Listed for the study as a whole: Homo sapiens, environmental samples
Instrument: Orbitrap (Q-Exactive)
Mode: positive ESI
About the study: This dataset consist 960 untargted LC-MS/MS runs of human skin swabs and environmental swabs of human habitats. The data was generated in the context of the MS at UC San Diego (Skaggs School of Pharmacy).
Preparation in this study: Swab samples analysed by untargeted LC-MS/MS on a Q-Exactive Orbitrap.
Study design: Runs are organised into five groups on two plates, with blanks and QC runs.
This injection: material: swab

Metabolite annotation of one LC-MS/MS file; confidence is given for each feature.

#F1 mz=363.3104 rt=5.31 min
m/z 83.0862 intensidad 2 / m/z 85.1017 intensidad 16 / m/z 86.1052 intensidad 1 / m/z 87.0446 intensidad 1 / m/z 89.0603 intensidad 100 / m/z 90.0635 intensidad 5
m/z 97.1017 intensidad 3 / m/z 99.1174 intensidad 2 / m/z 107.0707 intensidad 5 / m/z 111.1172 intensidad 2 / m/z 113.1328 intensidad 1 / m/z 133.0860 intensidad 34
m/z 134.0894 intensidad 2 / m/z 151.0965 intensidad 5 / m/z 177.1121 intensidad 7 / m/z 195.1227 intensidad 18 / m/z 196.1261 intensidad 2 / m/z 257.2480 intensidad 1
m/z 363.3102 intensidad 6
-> Main product ions: 195.1227 C8H19O5+, 85.1017 C6H13+. Ion formula C20H43O5+; adduct and structure open. Class: Organooxygen compounds.

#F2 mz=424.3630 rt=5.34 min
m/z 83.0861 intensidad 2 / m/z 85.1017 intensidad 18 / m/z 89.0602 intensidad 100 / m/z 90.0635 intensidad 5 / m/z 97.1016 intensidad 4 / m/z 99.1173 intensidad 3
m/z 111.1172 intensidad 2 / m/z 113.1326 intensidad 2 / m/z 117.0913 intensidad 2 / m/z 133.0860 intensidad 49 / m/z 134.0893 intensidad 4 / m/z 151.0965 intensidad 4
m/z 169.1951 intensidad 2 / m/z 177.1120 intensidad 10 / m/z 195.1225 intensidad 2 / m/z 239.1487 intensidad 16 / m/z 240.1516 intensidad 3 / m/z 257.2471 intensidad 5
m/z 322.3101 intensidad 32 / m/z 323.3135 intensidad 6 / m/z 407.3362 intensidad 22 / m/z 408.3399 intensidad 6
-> Ion formula C22H50NO6+; adduct and structure open. Class: Organooxygen compounds.

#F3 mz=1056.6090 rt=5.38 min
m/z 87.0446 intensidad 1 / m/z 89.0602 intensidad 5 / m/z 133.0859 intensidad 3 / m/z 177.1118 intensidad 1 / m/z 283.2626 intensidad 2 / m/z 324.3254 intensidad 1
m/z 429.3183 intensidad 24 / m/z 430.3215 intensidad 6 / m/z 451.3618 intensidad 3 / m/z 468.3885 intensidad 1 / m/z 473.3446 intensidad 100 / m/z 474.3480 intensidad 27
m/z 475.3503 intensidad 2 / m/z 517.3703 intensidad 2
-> No annotation.

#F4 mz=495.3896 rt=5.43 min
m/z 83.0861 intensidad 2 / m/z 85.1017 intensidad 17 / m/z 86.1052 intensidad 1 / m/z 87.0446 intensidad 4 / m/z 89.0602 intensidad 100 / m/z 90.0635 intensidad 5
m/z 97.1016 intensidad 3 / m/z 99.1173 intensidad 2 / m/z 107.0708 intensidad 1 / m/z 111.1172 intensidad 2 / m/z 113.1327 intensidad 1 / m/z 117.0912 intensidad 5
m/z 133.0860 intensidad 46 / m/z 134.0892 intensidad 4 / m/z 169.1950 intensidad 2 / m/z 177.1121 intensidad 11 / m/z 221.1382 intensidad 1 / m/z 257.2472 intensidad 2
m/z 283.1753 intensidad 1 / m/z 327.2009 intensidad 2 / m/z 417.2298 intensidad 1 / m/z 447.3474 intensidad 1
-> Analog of Laureth-5 (CCCCCCCCCCCCOCCOCCOCCOCCOCCO); mass difference +88.0524, +C4H8O2. That gives C26H54O8 ([M+H]+). Treat the relationship as a lead only.

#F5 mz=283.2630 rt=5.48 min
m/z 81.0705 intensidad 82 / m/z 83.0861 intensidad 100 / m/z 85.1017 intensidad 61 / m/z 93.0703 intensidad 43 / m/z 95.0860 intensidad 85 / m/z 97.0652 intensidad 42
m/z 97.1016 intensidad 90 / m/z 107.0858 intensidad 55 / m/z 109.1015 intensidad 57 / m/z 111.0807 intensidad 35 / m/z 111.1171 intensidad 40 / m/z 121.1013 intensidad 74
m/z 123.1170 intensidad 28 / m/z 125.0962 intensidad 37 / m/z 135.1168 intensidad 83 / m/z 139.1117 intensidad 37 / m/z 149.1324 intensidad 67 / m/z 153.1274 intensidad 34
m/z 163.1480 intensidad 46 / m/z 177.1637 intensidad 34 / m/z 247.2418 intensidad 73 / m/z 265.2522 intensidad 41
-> Ion formula C18H35O2+; adduct and structure open.

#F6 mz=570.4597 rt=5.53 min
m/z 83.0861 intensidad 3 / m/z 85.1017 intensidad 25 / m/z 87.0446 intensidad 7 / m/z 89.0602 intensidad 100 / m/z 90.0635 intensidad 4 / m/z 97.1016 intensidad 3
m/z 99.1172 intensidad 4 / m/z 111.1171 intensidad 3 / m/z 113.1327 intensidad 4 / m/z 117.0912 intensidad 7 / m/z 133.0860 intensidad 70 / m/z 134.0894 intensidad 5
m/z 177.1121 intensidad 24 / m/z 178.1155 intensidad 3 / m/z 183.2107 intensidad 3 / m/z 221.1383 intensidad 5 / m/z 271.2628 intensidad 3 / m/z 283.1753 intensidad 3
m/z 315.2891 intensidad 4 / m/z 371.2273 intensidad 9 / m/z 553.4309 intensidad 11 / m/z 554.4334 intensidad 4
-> Level 3: related to the [M+NH4]+ ion of Polidocanol, CCCCCCCCCCCCOCCOCCOCCOCCOCCOCCOCCOCCOCCO, with -CH2O (-30.0106 Da). Formula C29H60O9, [M+NH4]+. The scaffold is a hypothesis.

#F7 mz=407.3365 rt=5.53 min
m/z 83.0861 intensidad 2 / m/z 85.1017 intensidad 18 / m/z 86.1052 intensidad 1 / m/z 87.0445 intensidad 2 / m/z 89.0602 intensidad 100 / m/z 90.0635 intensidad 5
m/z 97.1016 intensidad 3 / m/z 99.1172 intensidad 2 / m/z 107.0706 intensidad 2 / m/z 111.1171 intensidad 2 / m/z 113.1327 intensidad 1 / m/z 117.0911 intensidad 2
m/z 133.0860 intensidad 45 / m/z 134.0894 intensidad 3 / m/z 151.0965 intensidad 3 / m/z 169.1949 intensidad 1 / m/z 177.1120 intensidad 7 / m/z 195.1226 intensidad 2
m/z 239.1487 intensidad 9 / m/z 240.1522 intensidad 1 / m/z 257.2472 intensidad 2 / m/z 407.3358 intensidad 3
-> C22H46O6, [M+H]+: Laureth-5 or an isomer (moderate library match). CCCCCCCCCCCCOCCOCCOCCOCCOCCO Chain, branch and double-bond positions are not determined. (Organooxygen compounds)

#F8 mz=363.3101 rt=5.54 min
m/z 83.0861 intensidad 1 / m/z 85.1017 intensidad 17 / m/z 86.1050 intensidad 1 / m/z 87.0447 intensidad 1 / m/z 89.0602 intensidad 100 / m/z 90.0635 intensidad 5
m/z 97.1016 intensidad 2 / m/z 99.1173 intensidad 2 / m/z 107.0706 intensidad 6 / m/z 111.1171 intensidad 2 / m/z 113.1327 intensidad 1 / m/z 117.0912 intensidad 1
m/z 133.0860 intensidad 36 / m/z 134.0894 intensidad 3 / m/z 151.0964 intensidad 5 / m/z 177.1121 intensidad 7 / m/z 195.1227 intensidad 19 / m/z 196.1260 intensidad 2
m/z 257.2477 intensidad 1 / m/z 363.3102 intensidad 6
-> Fragment formulas: 195.1227 C8H19O5+, 151.0964 C6H15O4+, 107.0706 C4H11O3+, 85.1017 C6H13+. Ion formula C20H43O5+; adduct and structure open. Class: Organooxygen compounds.

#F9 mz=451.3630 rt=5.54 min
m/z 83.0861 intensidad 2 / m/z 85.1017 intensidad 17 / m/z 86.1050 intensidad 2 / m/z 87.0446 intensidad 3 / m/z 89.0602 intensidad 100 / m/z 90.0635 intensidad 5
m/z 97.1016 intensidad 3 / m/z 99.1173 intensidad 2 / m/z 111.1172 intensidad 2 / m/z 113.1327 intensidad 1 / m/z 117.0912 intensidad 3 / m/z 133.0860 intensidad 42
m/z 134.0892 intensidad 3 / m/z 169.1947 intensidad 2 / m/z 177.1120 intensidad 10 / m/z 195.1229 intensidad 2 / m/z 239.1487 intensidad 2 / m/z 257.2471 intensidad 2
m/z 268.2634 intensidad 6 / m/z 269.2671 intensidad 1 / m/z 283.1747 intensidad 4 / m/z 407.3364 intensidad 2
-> Ion formula C24H51O7+; adduct and structure open. Class: Organooxygen compounds.

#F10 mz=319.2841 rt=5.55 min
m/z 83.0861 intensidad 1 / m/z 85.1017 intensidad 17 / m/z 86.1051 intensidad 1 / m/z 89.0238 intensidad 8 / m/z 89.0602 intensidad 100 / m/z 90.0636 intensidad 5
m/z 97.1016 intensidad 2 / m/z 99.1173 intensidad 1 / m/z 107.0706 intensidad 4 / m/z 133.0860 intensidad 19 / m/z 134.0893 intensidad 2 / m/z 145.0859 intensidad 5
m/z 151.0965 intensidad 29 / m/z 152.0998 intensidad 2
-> Formula C18H38O4, ion [M+H]+. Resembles Triethylene Glycol Monododecyl Ether (CCCCCCCCCCCCOCCOCCOCCO) but not peak for peak; possibly an isomer. Chain, branch and double-bond positions are not determined.

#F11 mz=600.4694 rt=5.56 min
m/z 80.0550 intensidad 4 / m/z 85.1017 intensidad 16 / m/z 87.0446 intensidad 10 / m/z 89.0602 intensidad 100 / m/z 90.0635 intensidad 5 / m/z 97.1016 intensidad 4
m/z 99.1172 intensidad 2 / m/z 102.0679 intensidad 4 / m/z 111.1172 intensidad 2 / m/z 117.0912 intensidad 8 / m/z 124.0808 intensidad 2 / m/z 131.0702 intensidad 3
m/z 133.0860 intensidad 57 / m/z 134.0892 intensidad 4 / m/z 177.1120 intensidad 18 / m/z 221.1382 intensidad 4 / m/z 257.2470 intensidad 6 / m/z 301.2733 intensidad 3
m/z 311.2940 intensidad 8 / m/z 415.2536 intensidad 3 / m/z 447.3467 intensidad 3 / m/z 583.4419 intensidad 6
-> Likely formula C30H62O10 ([M+NH4]+, ion C30H66NO10+). Class: Organooxygen compounds.
Possible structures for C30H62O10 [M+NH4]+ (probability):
CCCCCCCCCCOCC(C)OCC(C)OCCOCCOCCOCCOCCOCCOCCO, p=51%
Polidocanol, CCCCCCCCCCCCOCCOCCOCCOCCOCCOCCOCCOCCOCCO, p=3%
something else, p=46%

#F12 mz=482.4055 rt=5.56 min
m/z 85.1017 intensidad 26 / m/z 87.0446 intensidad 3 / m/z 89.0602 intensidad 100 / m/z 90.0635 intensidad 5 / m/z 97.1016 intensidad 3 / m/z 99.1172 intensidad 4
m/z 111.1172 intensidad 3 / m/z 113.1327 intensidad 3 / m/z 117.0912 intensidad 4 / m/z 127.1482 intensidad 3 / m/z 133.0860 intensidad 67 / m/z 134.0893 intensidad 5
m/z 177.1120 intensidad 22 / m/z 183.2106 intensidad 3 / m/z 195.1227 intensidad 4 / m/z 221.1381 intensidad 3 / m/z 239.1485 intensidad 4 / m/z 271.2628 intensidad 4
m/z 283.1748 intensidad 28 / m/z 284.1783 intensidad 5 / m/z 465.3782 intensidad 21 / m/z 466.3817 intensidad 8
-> Likely formula C25H52O7 ([M+NH4]+, ion C25H56NO7+). Class: Organooxygen compounds.
Possible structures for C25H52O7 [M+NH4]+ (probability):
CCCCCCCCCCCCCOCCOCCOCCOCCOCCOCCO, p=30%
CC(C)CCCCCCCCCCOCCOCCOCCOCCOCCOCCO, p=9%
something else, p=61%

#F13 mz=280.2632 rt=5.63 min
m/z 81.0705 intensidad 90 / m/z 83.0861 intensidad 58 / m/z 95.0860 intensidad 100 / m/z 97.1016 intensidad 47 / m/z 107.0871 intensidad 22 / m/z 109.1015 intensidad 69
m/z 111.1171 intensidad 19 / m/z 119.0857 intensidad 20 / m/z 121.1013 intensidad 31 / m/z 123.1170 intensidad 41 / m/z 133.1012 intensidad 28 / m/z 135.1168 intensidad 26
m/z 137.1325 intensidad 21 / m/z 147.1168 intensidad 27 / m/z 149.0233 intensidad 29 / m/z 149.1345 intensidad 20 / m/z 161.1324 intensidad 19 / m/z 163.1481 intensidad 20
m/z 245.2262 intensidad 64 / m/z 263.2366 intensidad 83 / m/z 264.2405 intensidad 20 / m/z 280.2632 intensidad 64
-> Main product ions: 95.0860 C7H11+, 81.0705 C6H9+. Ion formula C18H34NO+; adduct and structure open.

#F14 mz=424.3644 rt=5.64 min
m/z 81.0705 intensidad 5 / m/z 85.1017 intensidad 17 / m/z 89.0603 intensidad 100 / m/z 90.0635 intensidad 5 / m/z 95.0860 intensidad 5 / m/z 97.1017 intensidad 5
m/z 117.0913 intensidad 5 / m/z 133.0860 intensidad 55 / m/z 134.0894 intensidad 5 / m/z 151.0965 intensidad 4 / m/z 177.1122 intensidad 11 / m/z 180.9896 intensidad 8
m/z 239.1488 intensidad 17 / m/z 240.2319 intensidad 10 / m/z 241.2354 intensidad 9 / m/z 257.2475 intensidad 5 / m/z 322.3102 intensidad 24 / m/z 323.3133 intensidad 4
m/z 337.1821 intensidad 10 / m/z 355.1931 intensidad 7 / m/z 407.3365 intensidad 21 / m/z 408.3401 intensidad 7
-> Main product ions: 407.3365 C22H47O6+, 322.3102 C21H40NO+. Ion formula C22H50NO6+; adduct and structure open. Class: Organooxygen compounds.

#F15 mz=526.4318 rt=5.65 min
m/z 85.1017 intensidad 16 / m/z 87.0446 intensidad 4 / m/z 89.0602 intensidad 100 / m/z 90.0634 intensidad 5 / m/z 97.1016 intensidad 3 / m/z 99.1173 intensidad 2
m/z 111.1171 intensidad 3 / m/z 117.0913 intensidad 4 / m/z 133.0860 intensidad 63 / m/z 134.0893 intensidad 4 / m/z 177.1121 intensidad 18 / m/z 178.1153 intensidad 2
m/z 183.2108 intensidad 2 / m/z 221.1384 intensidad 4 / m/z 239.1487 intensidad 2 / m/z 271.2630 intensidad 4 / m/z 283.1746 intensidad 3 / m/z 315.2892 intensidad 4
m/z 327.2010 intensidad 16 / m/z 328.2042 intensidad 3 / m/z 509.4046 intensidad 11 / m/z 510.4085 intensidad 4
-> Likely formula C27H56O8 ([M+NH4]+, ion C27H60NO8+). Class: Organooxygen compounds.
Possible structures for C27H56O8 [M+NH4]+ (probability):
CCCCCCCCCCCCCOCCOCCOCCOCCOCCOCCOCCO, p=19%
CCCCCCCCCCCC(C)OCCOCCOCCOCCOCCOCCOCCO (in silico), p=10%
something else, p=71%

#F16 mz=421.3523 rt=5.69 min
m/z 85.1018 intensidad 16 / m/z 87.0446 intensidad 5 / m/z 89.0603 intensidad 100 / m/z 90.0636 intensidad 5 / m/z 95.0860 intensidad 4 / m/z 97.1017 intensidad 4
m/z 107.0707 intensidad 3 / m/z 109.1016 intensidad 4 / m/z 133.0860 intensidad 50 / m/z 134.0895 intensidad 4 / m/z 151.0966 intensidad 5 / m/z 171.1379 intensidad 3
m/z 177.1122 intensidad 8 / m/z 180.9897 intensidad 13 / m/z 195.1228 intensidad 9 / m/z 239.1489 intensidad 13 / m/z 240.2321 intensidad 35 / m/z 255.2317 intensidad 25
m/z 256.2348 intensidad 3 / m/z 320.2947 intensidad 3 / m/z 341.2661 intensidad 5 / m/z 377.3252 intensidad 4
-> Fragment formulas: 239.1489 C10H23O6+, 195.1228 C8H19O5+, 151.0966 C6H15O4+, 87.0446 C4H7O2+, 85.1018 C6H13+. Likely formula C23H48O6 ([M+H]+, ion C23H49O6+). Class: Organooxygen compounds.
Possible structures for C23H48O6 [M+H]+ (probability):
2-[2-[2-[2-(2-tridecoxyethoxy)ethoxy]ethoxy]ethoxy]ethanol, CCCCCCCCCCCCCOCCOCCOCCOCCOCCO, p=30%
something else, p=70%

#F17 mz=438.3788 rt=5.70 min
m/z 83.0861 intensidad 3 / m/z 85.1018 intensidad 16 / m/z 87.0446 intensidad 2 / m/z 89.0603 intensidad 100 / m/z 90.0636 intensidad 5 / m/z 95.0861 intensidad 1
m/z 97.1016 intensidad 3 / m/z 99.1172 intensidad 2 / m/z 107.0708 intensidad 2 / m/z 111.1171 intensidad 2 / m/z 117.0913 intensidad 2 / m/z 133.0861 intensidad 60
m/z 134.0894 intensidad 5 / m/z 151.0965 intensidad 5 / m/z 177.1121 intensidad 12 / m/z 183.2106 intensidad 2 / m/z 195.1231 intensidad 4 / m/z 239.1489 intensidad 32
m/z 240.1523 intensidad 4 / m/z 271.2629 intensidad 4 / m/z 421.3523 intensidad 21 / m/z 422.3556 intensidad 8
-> Likely formula C23H48O6 ([M+NH4]+, ion C23H52NO6+). Class: Organooxygen compounds.
Possible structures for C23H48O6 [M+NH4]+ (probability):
2-[2-[2-[2-(2-tridecoxyethoxy)ethoxy]ethoxy]ethoxy]ethanol, CCCCCCCCCCCCCOCCOCCOCCOCCOCCO, p=30%
something else, p=70%

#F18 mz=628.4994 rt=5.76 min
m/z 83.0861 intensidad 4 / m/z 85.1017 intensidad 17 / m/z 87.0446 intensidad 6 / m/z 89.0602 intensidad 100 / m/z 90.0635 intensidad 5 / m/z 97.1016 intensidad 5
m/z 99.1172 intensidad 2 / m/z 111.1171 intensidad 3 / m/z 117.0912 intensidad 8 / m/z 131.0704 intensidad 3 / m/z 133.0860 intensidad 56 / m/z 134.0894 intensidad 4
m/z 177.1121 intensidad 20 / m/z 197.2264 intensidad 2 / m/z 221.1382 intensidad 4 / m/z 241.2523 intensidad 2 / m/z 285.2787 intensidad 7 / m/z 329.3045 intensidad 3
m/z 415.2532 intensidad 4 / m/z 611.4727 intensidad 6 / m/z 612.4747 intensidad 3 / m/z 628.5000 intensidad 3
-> Peaks explained: 177.1121 C8H17O4+, 89.0602 C4H9O2+, 85.1017 C6H13+. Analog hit: Polidocanol | CCCCCCCCCCCCOCCOCCOCCOCCOCCOCCOCCOCCOCCO | [M+NH4]+ | delta +28.0313 | +C2H4. So [M+NH4]+ of C32H66O10. Likely change: C2H4 more (chain two carbons longer, or two methyls). The scaffold is a hypothesis.

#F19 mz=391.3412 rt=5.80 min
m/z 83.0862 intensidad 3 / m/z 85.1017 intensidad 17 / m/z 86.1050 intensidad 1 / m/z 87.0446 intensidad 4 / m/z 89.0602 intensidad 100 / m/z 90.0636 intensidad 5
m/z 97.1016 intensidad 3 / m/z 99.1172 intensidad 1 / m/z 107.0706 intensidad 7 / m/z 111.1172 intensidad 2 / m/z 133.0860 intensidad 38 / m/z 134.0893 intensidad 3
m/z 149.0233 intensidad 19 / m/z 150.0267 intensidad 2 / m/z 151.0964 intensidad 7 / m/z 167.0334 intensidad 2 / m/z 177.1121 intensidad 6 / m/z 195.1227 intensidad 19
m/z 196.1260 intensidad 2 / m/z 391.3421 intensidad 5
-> Ion formula C22H47O5+; adduct and structure open. Class: Organooxygen compounds.

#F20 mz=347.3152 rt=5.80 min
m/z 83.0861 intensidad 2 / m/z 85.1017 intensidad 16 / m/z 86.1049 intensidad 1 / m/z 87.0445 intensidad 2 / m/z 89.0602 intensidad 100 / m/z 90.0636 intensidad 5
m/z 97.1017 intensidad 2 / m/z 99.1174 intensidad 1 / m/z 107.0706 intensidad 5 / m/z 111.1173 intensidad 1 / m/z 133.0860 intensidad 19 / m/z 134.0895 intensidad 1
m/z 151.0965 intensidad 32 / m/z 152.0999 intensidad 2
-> Assigned ions: 151.0965 C6H15O4+, 107.0706 C4H11O3+, 85.1017 C6H13+. Ion formula C20H43O4+; adduct and structure open. Class: Organooxygen compounds.

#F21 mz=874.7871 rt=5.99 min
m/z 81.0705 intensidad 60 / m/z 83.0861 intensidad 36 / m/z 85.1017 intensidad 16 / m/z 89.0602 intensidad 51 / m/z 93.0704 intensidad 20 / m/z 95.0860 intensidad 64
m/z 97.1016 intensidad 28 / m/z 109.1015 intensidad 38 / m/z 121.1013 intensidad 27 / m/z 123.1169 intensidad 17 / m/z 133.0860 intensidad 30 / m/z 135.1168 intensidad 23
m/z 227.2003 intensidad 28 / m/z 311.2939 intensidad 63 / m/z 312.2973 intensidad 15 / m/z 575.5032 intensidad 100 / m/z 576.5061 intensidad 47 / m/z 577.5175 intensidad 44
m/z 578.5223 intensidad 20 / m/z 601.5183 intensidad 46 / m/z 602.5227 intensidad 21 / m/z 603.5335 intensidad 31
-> Lipid: TG 52:3 (C55H100O6, [M+NH4]+).

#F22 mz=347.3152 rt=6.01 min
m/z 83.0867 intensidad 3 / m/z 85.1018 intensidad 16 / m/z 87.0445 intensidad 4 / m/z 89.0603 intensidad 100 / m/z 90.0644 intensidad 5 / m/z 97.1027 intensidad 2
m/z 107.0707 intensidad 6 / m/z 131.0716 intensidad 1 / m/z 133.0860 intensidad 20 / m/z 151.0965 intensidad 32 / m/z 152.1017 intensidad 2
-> Main product ions: 151.0965 C6H15O4+, 85.1018 C6H13+. Ion formula C20H43O4+; adduct and structure open. Class: Organooxygen compounds.

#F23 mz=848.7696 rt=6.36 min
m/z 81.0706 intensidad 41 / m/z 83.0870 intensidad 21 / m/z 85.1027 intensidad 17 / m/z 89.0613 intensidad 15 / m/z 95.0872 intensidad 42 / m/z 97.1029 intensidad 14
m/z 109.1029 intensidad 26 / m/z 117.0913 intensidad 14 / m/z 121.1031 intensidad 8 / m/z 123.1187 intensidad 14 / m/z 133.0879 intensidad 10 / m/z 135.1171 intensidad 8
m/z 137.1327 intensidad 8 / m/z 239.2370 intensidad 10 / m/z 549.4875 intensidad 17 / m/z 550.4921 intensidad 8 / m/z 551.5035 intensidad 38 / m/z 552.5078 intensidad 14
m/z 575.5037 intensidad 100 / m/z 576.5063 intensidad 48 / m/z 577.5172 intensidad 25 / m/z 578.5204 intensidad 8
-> Fragment formulas: 575.5037 C37H67O4+, 551.5035 C35H67O4+, 81.0706 C6H9+. Level 3: TG 50:2 | C53H98O6 | [M+NH4]+.

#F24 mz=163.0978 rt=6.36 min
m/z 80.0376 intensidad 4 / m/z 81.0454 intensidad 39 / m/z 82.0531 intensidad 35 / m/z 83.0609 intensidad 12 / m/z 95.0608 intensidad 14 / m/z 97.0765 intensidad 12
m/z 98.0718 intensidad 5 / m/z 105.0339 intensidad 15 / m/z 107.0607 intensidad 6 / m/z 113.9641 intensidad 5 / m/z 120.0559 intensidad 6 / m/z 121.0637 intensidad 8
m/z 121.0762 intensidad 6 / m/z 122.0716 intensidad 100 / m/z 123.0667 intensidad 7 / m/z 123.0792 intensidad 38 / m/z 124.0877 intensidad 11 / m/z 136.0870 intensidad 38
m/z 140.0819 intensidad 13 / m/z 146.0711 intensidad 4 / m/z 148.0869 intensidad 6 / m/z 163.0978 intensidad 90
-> Ion formula C8H11N4+; adduct and structure open.

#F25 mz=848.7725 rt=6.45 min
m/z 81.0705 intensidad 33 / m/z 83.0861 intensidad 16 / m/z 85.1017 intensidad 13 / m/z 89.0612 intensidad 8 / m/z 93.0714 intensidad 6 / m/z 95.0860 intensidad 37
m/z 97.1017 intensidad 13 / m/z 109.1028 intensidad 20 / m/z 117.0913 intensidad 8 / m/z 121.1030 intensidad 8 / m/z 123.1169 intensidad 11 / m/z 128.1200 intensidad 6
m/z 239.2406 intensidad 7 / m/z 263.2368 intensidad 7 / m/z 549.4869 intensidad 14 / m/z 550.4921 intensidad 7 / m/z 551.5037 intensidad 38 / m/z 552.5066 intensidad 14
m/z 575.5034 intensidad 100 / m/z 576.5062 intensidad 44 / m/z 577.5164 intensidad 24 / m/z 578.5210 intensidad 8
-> Assigned ions: 575.5034 C37H67O4+, 551.5037 C35H67O4+, 95.0860 C7H11+, 81.0705 C6H9+. [M+NH4]+ of TG 50:2, C53H98O6 (rule-based lipid annotation).
